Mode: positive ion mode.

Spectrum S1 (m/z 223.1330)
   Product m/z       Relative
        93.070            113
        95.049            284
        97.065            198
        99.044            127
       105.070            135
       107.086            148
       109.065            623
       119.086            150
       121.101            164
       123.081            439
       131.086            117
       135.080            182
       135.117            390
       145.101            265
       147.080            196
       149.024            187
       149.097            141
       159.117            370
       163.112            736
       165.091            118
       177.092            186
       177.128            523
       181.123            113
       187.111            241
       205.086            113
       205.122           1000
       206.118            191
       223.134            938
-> Peaks explained: 205.122 C13H17O2+, 177.128 C12H17O+, 163.112 C11H15O+, 135.117 C10H15+, 123.081 C8H11O+, 109.065 C7H9O+. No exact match. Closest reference: artemisinin, CC1CCC2C(C)C(=O)OC3OC4(C)CCC1C32OO4 ([M+H-H2O]+ 265.1434), shifted by -42.0106 (-C2H2O). That gives C13H19O3+. The scaffold is a hypothesis. tR 4.5 min.

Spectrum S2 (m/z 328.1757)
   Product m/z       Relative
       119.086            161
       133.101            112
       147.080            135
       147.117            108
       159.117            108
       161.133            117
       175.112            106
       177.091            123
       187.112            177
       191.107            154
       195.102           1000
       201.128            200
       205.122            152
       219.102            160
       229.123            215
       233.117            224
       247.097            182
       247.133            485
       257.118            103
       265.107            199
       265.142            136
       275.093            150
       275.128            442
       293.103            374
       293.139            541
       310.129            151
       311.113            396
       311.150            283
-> Fragments: 311.150 C16H23O6+, 293.139 C16H21O5+, 275.128 C16H19O4+, 247.133 C15H19O3+, 233.117 C14H17O3+, 195.102 C11H15O3+. C16H26NO6+; most likely C16H22O6 as [M+NH4]+. No structure assigned. tR 4.5 min.

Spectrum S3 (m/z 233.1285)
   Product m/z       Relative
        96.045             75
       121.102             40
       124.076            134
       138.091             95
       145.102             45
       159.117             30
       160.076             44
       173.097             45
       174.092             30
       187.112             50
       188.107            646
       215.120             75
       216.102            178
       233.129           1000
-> Peaks explained: 216.102 C13H14NO2+, 188.107 C12H14NO+. Composition C13H17N2O2+; not identified further. tR 4.6 min.

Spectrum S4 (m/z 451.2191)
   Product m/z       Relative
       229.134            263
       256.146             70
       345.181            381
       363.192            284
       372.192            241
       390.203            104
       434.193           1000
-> Assigned ions: 434.193 C21H28N3O7+, 345.181 C19H25N2O4+. Tentative composition C21H31N4O7+. tR 5.2 min.

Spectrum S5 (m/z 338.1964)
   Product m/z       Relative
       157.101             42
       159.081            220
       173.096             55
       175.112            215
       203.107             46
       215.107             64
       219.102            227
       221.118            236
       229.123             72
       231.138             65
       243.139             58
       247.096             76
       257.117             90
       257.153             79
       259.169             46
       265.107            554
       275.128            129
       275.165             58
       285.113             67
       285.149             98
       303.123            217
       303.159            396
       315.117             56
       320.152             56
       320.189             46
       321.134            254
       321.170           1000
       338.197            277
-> Composition C18H28NO5+; not identified further. tR 5.8 min.

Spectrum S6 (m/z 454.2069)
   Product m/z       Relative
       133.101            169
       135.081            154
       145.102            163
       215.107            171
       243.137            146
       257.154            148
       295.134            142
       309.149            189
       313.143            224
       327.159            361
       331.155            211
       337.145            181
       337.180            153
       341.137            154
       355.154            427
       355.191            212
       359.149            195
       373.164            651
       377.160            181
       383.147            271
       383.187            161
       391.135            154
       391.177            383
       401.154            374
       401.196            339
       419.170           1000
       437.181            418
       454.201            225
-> C22H32NO9+; most likely C22H28O9 as [M+NH4]+. No structure assigned. tR 5.9 min.

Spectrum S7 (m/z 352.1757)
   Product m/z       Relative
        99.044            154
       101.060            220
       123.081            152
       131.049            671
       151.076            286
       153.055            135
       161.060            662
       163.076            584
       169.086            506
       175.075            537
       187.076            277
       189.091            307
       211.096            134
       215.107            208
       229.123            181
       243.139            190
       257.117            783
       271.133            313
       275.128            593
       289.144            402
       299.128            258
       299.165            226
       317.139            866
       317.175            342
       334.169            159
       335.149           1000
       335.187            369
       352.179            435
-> Peaks explained: 335.149 C18H23O6+, 317.139 C18H21O5+, 257.117 C16H17O3+. C18H26NO6+; most likely C18H22O6 as [M+NH4]+. No structure assigned. tR 6.1 min.

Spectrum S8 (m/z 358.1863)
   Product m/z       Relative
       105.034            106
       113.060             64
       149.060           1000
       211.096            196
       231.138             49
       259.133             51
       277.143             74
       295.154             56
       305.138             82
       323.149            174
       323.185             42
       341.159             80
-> Peaks explained: 341.159 C17H25O7+, 323.149 C17H23O6+, 305.138 C17H21O5+, 211.096 C11H15O4+, 149.060 C9H9O2+, 105.034 C7H5O+. C17H28NO7+; most likely C17H24O7 as [M+NH4]+. No structure assigned. Class: Benzene and substituted derivatives. tR 6.1 min.

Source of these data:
Source given for the study: environmental samples
Acquired on: Q Exactive
Setting: coral reef
Material: reef water dissolved organic matter
Data set: Moorea2021 Diel PearlJam Recharge
